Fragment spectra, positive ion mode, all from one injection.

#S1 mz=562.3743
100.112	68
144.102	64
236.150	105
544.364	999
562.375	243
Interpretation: Ion formula C32H52NO7+; adduct and structure open. Confidence 0.99. Retention time: 8.7 min.
Peak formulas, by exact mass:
- 100.112 = C6H14N+
- 144.102 = C7H14NO2+
- 236.150 = C10H22NO5+
- 544.364 = C32H50NO6+
- 562.375 = C32H52NO7+ (precursor)

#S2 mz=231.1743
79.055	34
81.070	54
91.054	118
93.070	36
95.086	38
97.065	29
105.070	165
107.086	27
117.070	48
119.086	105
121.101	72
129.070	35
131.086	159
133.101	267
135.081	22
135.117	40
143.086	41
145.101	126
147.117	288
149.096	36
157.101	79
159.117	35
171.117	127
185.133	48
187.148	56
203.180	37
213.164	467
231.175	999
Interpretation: Ion formula C16H23O+; adduct and structure open. Confidence 1.00. Retention time: 9.1 min.
Peak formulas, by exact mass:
- 79.055 = C6H7+
- 81.070 = C6H9+
- 91.054 = C7H7+
- 93.070 = C7H9+
- 95.086 = C7H11+
- 97.065 = C6H9O+
- 105.070 = C8H9+
- 107.086 = C8H11+
- 117.070 = C9H9+
- 119.086 = C9H11+
- 121.101 = C9H13+
- 129.070 = C10H9+
- 131.086 = C10H11+
- 133.101 = C10H13+
- 135.081 = C9H11O+
- 135.117 = C10H15+
- 143.086 = C11H11+
- 145.101 = C11H13+
- 147.117 = C11H15+
- 149.096 = C10H13O+
- 157.101 = C12H13+
- 159.117 = C12H15+
- 171.117 = C13H15+
- 185.133 = C14H17+
- 187.148 = C14H19+
- 203.180 = C15H23+
- 213.164 = C16H21+
- 231.175 = C16H23O+ (precursor)

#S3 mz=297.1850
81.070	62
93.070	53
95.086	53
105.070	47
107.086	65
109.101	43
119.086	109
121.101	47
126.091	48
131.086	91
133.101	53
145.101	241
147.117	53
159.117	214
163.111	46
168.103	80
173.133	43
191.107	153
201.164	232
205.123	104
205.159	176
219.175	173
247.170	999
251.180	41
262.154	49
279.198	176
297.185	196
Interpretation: Ion formula C20H25O2+; adduct and structure open. Confidence 1.00. Retention time: 9.0 min.
Peak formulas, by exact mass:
- 81.070 = C6H9+
- 93.070 = C7H9+
- 95.086 = C7H11+
- 105.070 = C8H9+
- 107.086 = C8H11+
- 109.101 = C8H13+
- 119.086 = C9H11+
- 121.101 = C9H13+
- 131.086 = C10H11+
- 133.101 = C10H13+
- 145.101 = C11H13+
- 147.117 = C11H15+
- 159.117 = C12H15+
- 163.111 = C11H15O+
- 173.133 = C13H17+
- 191.107 = C12H15O2+
- 201.164 = C15H21+
- 205.123 = C13H17O2+
- 205.159 = C14H21O+
- 247.170 = C16H23O2+
- 251.180 = C19H23+
- 297.185 = C20H25O2+ (precursor)

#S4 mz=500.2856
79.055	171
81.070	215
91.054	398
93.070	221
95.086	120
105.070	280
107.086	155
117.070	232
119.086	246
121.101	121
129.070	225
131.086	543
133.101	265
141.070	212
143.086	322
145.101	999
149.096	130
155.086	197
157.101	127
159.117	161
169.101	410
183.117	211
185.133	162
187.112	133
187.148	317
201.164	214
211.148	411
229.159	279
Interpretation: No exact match. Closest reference: a known compound, C=CC1(C)CC(OC(=O)C(=CCOC(C)=O)CO)C(C(=C)C(=O)OC)C(O)C1C(=C)CO ([M+NH4]+ 470.2385), shifted by +30.0470 (+C2H6). So [M+NH4]+ of C25H38O9. Treat the relationship as a lead only. Retention time: 8.6 min.
Peak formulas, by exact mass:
- 79.055 = C6H7+
- 81.070 = C6H9+
- 91.054 = C7H7+
- 93.070 = C7H9+
- 105.070 = C8H9+
- 107.086 = C8H11+
- 117.070 = C9H9+
- 119.086 = C9H11+
- 121.101 = C9H13+
- 129.070 = C10H9+
- 131.086 = C10H11+
- 133.101 = C10H13+
- 141.070 = C11H9+
- 143.086 = C11H11+
- 145.101 = C11H13+
- 155.086 = C12H11+
- 157.101 = C12H13+
- 159.117 = C12H15+
- 183.117 = C14H15+
- 185.133 = C14H17+
- 187.148 = C14H19+
- 201.164 = C15H21+
- 211.148 = C16H19+
- 229.159 = C16H21O+

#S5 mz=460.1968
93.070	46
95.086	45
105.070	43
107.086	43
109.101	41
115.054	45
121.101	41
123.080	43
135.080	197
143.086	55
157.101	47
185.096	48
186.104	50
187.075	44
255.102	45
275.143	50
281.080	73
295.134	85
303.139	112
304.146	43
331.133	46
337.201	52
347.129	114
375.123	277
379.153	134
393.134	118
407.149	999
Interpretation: Likely formula C24H26O8 ([M+NH4]+, ion C24H30NO8+). Confidence 0.96. Retention time: 9.0 min.
Peak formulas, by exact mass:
- 93.070 = C7H9+
- 95.086 = C7H11+
- 105.070 = C8H9+
- 107.086 = C8H11+
- 109.101 = C8H13+
- 115.054 = C9H7+
- 121.101 = C9H13+
- 123.080 = C8H11O+
- 135.080 = C9H11O+
- 143.086 = C11H11+
- 157.101 = C12H13+
- 185.096 = C13H13O+
- 187.075 = C12H11O2+
- 255.102 = C16H15O3+
- 275.143 = C20H19O+
- 295.134 = C19H19O3+
- 303.139 = C21H19O2+
- 331.133 = C22H19O3+
- 347.129 = C22H19O4+
- 375.123 = C23H19O5+
- 393.134 = C23H21O6+
- 407.149 = C24H23O6+

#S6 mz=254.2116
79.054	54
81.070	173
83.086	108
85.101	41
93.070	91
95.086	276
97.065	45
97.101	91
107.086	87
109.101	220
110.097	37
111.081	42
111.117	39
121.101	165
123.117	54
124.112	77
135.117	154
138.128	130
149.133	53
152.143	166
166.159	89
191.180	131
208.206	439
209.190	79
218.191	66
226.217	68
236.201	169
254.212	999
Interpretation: Ion formula C15H28NO2+; adduct and structure open. Confidence 0.99. Retention time: 8.6 min.
Peak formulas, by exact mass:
- 79.054 = C6H7+
- 81.070 = C6H9+
- 83.086 = C6H11+
- 85.101 = C6H13+
- 93.070 = C7H9+
- 95.086 = C7H11+
- 97.065 = C6H9O+
- 97.101 = C7H13+
- 107.086 = C8H11+
- 109.101 = C8H13+
- 110.097 = C7H12N+
- 111.081 = C7H11O+
- 111.117 = C8H15+
- 121.101 = C9H13+
- 123.117 = C9H15+
- 124.112 = C8H14N+
- 135.117 = C10H15+
- 138.128 = C9H16N+
- 149.133 = C11H17+
- 152.143 = C10H18N+
- 166.159 = C11H20N+
- 191.180 = C14H23+
- 208.206 = C14H26N+
- 209.190 = C14H25O+
- 218.191 = C15H24N+
- 226.217 = C14H28NO+
- 236.201 = C15H26NO+
- 254.212 = C15H28NO2+ (precursor)

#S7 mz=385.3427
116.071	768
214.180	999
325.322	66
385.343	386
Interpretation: Likely formula C22H44N2O3 ([M+H]+, ion C22H45N2O3+). Likely class: Organonitrogen compounds. Confidence 0.99. Retention time: 9.0 min.
Peak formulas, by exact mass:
- 116.071 = C5H10NO2+
- 214.180 = C12H24NO2+
- 325.322 = C20H41N2O+
- 385.343 = C22H45N2O3+ (precursor)

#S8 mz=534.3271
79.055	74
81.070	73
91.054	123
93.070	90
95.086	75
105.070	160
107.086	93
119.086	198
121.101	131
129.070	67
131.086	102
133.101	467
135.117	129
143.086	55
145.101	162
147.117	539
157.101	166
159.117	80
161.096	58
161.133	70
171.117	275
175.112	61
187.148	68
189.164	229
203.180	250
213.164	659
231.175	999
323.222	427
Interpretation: Likely formula C26H44O10 ([M+NH4]+, ion C26H48NO10+). Confidence 0.98. Retention time: 9.0 min.
Peak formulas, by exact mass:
- 79.055 = C6H7+
- 81.070 = C6H9+
- 91.054 = C7H7+
- 93.070 = C7H9+
- 95.086 = C7H11+
- 105.070 = C8H9+
- 107.086 = C8H11+
- 119.086 = C9H11+
- 121.101 = C9H13+
- 129.070 = C10H9+
- 131.086 = C10H11+
- 133.101 = C10H13+
- 135.117 = C10H15+
- 143.086 = C11H11+
- 145.101 = C11H13+
- 147.117 = C11H15+
- 157.101 = C12H13+
- 159.117 = C12H15+
- 161.096 = C11H13O+
- 161.133 = C12H17+
- 171.117 = C13H15+
- 175.112 = C12H15O+
- 187.148 = C14H19+
- 189.164 = C14H21+
- 203.180 = C15H23+
- 213.164 = C16H21+
- 231.175 = C16H23O+
- 323.222 = C19H31O4+

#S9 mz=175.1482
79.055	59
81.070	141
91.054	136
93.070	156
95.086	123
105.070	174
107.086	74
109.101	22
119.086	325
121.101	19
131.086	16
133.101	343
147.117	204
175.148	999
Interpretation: Ion formula C13H19+; adduct and structure open. Confidence 1.00. Retention time: 9.2 min.
Peak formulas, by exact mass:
- 79.055 = C6H7+
- 81.070 = C6H9+
- 91.054 = C7H7+
- 93.070 = C7H9+
- 95.086 = C7H11+
- 105.070 = C8H9+
- 107.086 = C8H11+
- 109.101 = C8H13+
- 119.086 = C9H11+
- 121.101 = C9H13+
- 131.086 = C10H11+
- 133.101 = C10H13+
- 147.117 = C11H15+
- 175.148 = C13H19+ (precursor)

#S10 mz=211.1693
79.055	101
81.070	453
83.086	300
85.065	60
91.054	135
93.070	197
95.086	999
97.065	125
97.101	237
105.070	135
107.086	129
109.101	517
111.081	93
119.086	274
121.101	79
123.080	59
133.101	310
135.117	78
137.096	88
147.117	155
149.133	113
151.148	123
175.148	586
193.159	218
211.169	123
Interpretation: Level 3: related to the [M+H-H2O]+ ion of 3-hydroxylauric acid, CCCCCCCCCC(O)CC(=O)O, with +C (+12.0000 Da). That gives C13H23O2+. The link is tentative. Retention time: 9.2 min.
Peak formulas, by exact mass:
- 79.055 = C6H7+
- 81.070 = C6H9+
- 83.086 = C6H11+
- 85.065 = C5H9O+
- 91.054 = C7H7+
- 93.070 = C7H9+
- 95.086 = C7H11+
- 97.065 = C6H9O+
- 97.101 = C7H13+
- 105.070 = C8H9+
- 107.086 = C8H11+
- 109.101 = C8H13+
- 111.081 = C7H11O+
- 121.101 = C9H13+
- 123.080 = C8H11O+
- 133.101 = C10H13+
- 135.117 = C10H15+
- 137.096 = C9H13O+
- 147.117 = C11H15+
- 149.133 = C11H17+
- 151.148 = C11H19+
- 175.148 = C13H19+
- 193.159 = C13H21O+
- 211.169 = C13H23O2+ (precursor)

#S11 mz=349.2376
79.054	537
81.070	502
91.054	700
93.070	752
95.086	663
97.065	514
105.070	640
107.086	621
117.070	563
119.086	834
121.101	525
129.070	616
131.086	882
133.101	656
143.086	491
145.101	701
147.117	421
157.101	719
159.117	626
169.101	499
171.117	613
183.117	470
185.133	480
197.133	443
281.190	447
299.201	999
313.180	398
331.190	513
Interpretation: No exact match. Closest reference: Hydrocortisone, CC12CCC(=O)C=C1CCC1C2C(O)CC2(C)C1CCC2(O)C(=O)CO ([M+H]+ 363.2166), shifted by -13.9793 (+H2 -O). Likely C21H32O4, observed as [M+H]+. Treat the relationship as a lead only. Retention time: 8.7 min.
Peak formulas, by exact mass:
- 79.054 = C6H7+
- 81.070 = C6H9+
- 91.054 = C7H7+
- 93.070 = C7H9+
- 95.086 = C7H11+
- 97.065 = C6H9O+
- 105.070 = C8H9+
- 107.086 = C8H11+
- 117.070 = C9H9+
- 119.086 = C9H11+
- 121.101 = C9H13+
- 129.070 = C10H9+
- 131.086 = C10H11+
- 133.101 = C10H13+
- 143.086 = C11H11+
- 145.101 = C11H13+
- 147.117 = C11H15+
- 157.101 = C12H13+
- 159.117 = C12H15+
- 169.101 = C13H13+
- 171.117 = C13H15+
- 183.117 = C14H15+
- 185.133 = C14H17+

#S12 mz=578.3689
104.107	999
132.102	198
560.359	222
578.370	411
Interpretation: Best ion formula, uncertain: C32H52NO8+. Confidence 0.52. Retention time: 8.8 min.
Peak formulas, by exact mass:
- 104.107 = C5H14NO+
- 132.102 = C6H14NO2+
- 560.359 = C32H50NO7+
- 578.370 = C32H52NO8+ (precursor)

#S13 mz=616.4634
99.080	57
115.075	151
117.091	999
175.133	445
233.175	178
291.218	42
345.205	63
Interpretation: PPG (10), CC(O)COC(C)COC(C)COC(C)COC(C)COC(C)COC(C)COC(C)COC(C)COC(C)CO or a close isomer (C30H62O11, [M+NH4]+). Likely class: Organooxygen compounds. Confidence 0.94. Retention time: 8.9 min.
Peak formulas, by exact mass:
- 99.080 = C6H11O+
- 115.075 = C6H11O2+
- 117.091 = C6H13O2+
- 175.133 = C9H19O3+
- 233.175 = C12H25O4+
Possible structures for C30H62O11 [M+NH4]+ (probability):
- PPG (10), CC(O)COC(C)COC(C)COC(C)COC(C)COC(C)COC(C)COC(C)COC(C)COC(C)CO, p=48%
- CC(O)COC(C)COC(C)COC(C)COC(C)COCC(C)OCC(C)OCC(C)OCC(C)OCC(C)O, p=10%
- not listed, p=42%

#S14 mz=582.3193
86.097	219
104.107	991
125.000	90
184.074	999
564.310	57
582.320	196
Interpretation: Best ion formula, uncertain: C30H49NO8P+. Confidence 0.76. Retention time: 8.8 min.
Peak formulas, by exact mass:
- 86.097 = C5H12N+
- 104.107 = C5H14NO+
- 125.000 = C2H6O4P+
- 184.074 = C5H15NO4P+
- 564.310 = C30H47NO7P+
- 582.320 = C30H49NO8P+ (precursor)

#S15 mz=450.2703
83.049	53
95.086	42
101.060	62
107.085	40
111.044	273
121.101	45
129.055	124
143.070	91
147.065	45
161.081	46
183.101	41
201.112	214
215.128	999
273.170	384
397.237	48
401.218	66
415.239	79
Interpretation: Likely formula C21H36O9 ([M+NH4]+, ion C21H40NO9+). Confidence 0.96. Retention time: 9.1 min.
Peak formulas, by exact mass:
- 83.049 = C5H7O+
- 95.086 = C7H11+
- 101.060 = C5H9O2+
- 107.085 = C8H11+
- 111.044 = C6H7O2+
- 121.101 = C9H13+
- 129.055 = C6H9O3+
- 143.070 = C7H11O3+
- 147.065 = C6H11O4+
- 161.081 = C7H13O4+
- 183.101 = C10H15O3+
- 201.112 = C10H17O4+
- 215.128 = C11H19O4+
- 273.170 = C14H25O5+
- 401.218 = C20H33O8+

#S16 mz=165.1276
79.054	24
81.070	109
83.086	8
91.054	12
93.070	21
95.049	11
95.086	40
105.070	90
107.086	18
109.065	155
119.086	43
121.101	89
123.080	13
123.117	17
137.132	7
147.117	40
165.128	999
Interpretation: Ion formula C11H17O+; adduct and structure open. Confidence 1.00. Retention time: 8.7 min.
Peak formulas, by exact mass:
- 79.054 = C6H7+
- 81.070 = C6H9+
- 83.086 = C6H11+
- 91.054 = C7H7+
- 93.070 = C7H9+
- 95.049 = C6H7O+
- 95.086 = C7H11+
- 105.070 = C8H9+
- 107.086 = C8H11+
- 109.065 = C7H9O+
- 119.086 = C9H11+
- 121.101 = C9H13+
- 123.080 = C8H11O+
- 123.117 = C9H15+
- 137.132 = C10H17+
- 147.117 = C11H15+
- 165.128 = C11H17O+ (precursor)

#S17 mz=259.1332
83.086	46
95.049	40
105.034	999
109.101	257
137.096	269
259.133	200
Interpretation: Ion formula C16H19O3+; adduct and structure open. Confidence 1.00. Retention time: 9.1 min.
Peak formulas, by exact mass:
- 83.086 = C6H11+
- 95.049 = C6H7O+
- 105.034 = C7H5O+
- 109.101 = C8H13+
- 137.096 = C9H13O+
- 259.133 = C16H19O3+ (precursor)

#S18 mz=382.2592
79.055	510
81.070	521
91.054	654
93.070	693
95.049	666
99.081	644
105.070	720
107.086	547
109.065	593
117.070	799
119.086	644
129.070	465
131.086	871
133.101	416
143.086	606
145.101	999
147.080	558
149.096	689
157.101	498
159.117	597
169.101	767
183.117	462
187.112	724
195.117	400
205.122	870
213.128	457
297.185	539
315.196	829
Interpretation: Ion formula C21H36NO5+; adduct and structure open. Confidence 0.99. Retention time: 8.9 min.
Peak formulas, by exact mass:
- 79.055 = C6H7+
- 81.070 = C6H9+
- 91.054 = C7H7+
- 93.070 = C7H9+
- 95.049 = C6H7O+
- 99.081 = C6H11O+
- 105.070 = C8H9+
- 107.086 = C8H11+
- 109.065 = C7H9O+
- 117.070 = C9H9+
- 119.086 = C9H11+
- 129.070 = C10H9+
- 131.086 = C10H11+
- 133.101 = C10H13+
- 143.086 = C11H11+
- 145.101 = C11H13+
- 147.080 = C10H11O+
- 149.096 = C10H13O+
- 157.101 = C12H13+
- 159.117 = C12H15+
- 169.101 = C13H13+
- 183.117 = C14H15+
- 187.112 = C13H15O+
- 195.117 = C15H15+
- 205.122 = C13H17O2+
- 297.185 = C20H25O2+
- 315.196 = C20H27O3+

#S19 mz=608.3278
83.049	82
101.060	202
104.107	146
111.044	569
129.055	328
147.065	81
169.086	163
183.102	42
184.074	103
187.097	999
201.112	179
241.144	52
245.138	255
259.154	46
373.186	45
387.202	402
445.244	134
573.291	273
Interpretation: Likely formula C28H46O13 ([M+NH4]+, ion C28H50NO13+). Confidence 0.98. Retention time: 8.8 min.
Peak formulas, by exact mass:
- 83.049 = C5H7O+
- 101.060 = C5H9O2+
- 111.044 = C6H7O2+
- 129.055 = C6H9O3+
- 147.065 = C6H11O4+
- 169.086 = C9H13O3+
- 183.102 = C10H15O3+
- 184.074 = C9H12O4+•
- 187.097 = C9H15O4+
- 201.112 = C10H17O4+
- 241.144 = C13H21O4+
- 245.138 = C12H21O5+
- 259.154 = C13H23O5+
- 373.186 = C18H29O8+
- 387.202 = C19H31O8+
- 445.244 = C22H37O9+
- 573.291 = C28H45O12+

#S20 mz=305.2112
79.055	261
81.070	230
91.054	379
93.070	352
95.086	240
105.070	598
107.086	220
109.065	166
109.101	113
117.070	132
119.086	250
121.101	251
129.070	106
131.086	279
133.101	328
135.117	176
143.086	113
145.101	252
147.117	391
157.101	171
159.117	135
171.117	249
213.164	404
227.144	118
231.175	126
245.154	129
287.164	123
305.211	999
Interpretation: Ion formula C19H29O3+; adduct and structure open. Confidence 0.99. Retention time: 9.1 min.
Peak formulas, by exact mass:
- 79.055 = C6H7+
- 81.070 = C6H9+
- 91.054 = C7H7+
- 93.070 = C7H9+
- 95.086 = C7H11+
- 105.070 = C8H9+
- 107.086 = C8H11+
- 109.065 = C7H9O+
- 109.101 = C8H13+
- 117.070 = C9H9+
- 119.086 = C9H11+
- 121.101 = C9H13+
- 129.070 = C10H9+
- 131.086 = C10H11+
- 133.101 = C10H13+
- 135.117 = C10H15+
- 143.086 = C11H11+
- 145.101 = C11H13+
- 147.117 = C11H15+
- 157.101 = C12H13+
- 159.117 = C12H15+
- 171.117 = C13H15+
- 213.164 = C16H21+
- 227.144 = C16H19O+
- 231.175 = C16H23O+
- 245.154 = C16H21O2+
- 305.211 = C19H29O3+ (precursor)

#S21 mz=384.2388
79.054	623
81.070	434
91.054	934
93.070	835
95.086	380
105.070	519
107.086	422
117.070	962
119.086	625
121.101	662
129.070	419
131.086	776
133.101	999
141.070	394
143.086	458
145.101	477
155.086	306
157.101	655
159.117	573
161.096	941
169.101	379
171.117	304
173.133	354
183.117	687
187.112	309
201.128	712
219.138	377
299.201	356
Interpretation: Likely formula C20H30O6 ([M+NH4]+, ion C20H34NO6+). Confidence 0.98. Retention time: 8.7 min.
Peak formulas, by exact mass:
- 79.054 = C6H7+
- 81.070 = C6H9+
- 91.054 = C7H7+
- 93.070 = C7H9+
- 95.086 = C7H11+
- 105.070 = C8H9+
- 107.086 = C8H11+
- 117.070 = C9H9+
- 119.086 = C9H11+
- 121.101 = C9H13+
- 129.070 = C10H9+
- 131.086 = C10H11+
- 133.101 = C10H13+
- 141.070 = C11H9+
- 143.086 = C11H11+
- 145.101 = C11H13+
- 155.086 = C12H11+
- 157.101 = C12H13+
- 159.117 = C12H15+
- 161.096 = C11H13O+
- 169.101 = C13H13+
- 171.117 = C13H15+
- 173.133 = C13H17+
- 183.117 = C14H15+
- 187.112 = C13H15O+
- 201.128 = C14H17O+
- 219.138 = C14H19O2+

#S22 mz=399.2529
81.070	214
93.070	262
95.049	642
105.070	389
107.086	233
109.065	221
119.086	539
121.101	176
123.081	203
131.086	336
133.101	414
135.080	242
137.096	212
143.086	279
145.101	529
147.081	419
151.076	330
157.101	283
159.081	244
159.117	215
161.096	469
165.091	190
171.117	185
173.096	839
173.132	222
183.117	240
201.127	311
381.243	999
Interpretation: Likely formula C25H34O4 ([M+H]+, ion C25H35O4+). Confidence 0.75. Retention time: 9.1 min.
Peak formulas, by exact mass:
- 81.070 = C6H9+
- 93.070 = C7H9+
- 95.049 = C6H7O+
- 105.070 = C8H9+
- 107.086 = C8H11+
- 109.065 = C7H9O+
- 119.086 = C9H11+
- 121.101 = C9H13+
- 123.081 = C8H11O+
- 131.086 = C10H11+
- 133.101 = C10H13+
- 135.080 = C9H11O+
- 137.096 = C9H13O+
- 143.086 = C11H11+
- 145.101 = C11H13+
- 147.081 = C10H11O+
- 151.076 = C9H11O2+
- 157.101 = C12H13+
- 159.081 = C11H11O+
- 159.117 = C12H15+
- 161.096 = C11H13O+
- 165.091 = C10H13O2+
- 171.117 = C13H15+
- 173.096 = C12H13O+
- 173.132 = C13H17+
- 183.117 = C14H15+
- 201.127 = C14H17O+
- 381.243 = C25H33O3+

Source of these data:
Source given for the study: Ocean Environmental Samples
Instrument: Q Exactive
Method: Q Exactive
Data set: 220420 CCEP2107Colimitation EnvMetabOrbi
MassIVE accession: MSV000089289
